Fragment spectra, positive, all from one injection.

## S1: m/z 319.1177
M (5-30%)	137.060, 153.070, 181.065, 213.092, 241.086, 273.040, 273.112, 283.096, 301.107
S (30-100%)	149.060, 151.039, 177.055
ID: C17H19O6+; most likely C17H18O6 as [M+H]+. No structure assigned. Confidence 0.97. CE 27.5.
Possible structures for C17H18O6 [M+H]+ (probability): COc1cc(C(=O)C(CO)c2ccc(O)c(OC)c2)ccc1O, p=0.41 | Erone, COc1cc(C(=O)C(CO)Oc2ccccc2OC)ccc1O, p=0.18 | COc1ccc(C(=O)C(O)Cc2ccc(O)c(OC)c2)c(O)c1, p=0.07 | COc1ccc(O)c(C(=O)C(CO)c2ccc(OC)c(O)c2)c1, p=0.04 | not listed, p=0.30

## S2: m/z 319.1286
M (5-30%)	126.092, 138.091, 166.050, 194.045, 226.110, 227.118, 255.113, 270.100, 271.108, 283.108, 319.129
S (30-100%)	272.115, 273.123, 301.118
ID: C16H19N2O5+; most likely C16H18N2O5 as [M+H]+. No structure assigned. Confidence 0.77. CE 27.5.

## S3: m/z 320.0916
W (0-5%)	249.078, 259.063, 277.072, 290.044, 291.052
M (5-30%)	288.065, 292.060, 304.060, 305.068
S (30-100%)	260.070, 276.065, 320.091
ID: The ion is C19H14NO4+. Confidence 0.99. CE 27.5.

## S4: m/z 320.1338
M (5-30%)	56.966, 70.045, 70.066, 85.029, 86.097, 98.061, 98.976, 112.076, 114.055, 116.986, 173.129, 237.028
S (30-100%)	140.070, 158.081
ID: The ion is C13H22NO8+. Confidence 1.00. CE 27.5.

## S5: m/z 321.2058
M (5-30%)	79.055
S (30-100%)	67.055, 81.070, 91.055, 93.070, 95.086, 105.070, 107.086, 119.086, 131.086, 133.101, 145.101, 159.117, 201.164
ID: The ion is C19H29O4+. Confidence 1.00. CE 27.5.

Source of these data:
Source given for the study: Liriodendron chinense
Acquired on: Q Exactive
Project: Reference metabolome of Liriodendron chinense, several tissues, redundant spectra removed
